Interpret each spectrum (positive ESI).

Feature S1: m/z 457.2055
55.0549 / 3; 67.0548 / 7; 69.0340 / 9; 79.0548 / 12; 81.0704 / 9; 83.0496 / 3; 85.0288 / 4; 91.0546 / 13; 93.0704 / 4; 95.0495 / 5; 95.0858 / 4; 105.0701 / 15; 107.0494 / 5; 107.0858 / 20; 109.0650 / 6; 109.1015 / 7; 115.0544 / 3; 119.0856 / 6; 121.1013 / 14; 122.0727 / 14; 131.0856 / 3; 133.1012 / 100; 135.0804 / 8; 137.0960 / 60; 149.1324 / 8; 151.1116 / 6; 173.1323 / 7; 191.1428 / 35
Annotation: Assigned ions: 137.0960 C9H13O+, 133.1012 C10H13+. The ion is C22H33O10+. Likely class: Fatty Acyls. Confidence 0.98. RT = 9.6 min

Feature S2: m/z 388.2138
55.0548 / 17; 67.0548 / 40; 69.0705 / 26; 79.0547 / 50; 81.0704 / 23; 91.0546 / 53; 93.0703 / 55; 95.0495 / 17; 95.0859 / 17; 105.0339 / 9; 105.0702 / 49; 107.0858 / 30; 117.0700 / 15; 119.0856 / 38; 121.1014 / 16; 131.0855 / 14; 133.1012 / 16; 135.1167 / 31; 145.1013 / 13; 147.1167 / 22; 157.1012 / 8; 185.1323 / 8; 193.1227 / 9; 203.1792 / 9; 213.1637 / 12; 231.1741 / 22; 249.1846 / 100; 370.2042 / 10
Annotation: Fragment formulas: 249.1846 C16H25O2+, 105.0702 C8H9+, 93.0703 C7H9+, 91.0546 C7H7+, 79.0547 C6H7+, 67.0548 C5H7+. The ion is C19H34NO5S+. Confidence 0.95. RT = 9.5 min

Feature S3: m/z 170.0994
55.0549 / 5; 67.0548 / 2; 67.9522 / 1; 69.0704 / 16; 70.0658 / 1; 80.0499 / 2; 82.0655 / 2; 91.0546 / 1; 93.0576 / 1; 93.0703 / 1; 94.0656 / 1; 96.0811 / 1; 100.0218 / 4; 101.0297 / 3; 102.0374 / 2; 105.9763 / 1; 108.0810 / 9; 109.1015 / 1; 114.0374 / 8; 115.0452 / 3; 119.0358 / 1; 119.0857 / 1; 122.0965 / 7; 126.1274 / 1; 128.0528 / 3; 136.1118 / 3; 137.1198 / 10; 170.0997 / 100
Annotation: Main product ions: 122.0965 C8H12N+, 114.0374 C5H8NS+, 108.0810 C7H10N+, 100.0218 C4H6NS+, 69.0704 C5H9+, 55.0549 C4H7+. The ion is C9H16NS+. Possibly formed in the source. Confidence 1.00. RT = 12.6 min

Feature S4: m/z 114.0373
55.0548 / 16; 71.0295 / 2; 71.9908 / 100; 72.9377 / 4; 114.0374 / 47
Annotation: Peaks explained: 71.9908 C2H2NS+, 55.0548 C4H7+. The ion is C5H8NS+. Possibly formed in the source. Confidence 1.00. RT = 9.4 min

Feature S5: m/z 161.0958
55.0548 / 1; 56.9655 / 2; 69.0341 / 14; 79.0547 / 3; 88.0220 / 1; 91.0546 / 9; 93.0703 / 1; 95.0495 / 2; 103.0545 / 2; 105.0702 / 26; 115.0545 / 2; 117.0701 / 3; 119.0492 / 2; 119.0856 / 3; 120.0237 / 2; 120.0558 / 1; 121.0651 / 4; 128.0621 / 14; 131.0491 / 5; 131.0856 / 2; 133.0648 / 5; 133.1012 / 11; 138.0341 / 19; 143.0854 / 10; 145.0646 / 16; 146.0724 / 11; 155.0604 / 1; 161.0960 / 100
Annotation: Peaks explained: 145.0646 C10H9O+, 133.1012 C10H13+, 105.0702 C8H9+, 69.0341 C4H5O+. The ion is C11H13O+. Confidence 1.00. RT = 10.3 min

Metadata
Sample origin: Arabidopsis thaliana
Instrument: Q Exactive
Material: leaves
Extract: methanol-water (1:1)
Treatment: wounding
Setting: ambient light
Genotype: wild type (Col)
Method: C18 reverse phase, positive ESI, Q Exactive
Time: 3 h after wounding
Project: Athaliana WT mutant 0-6h positive mode
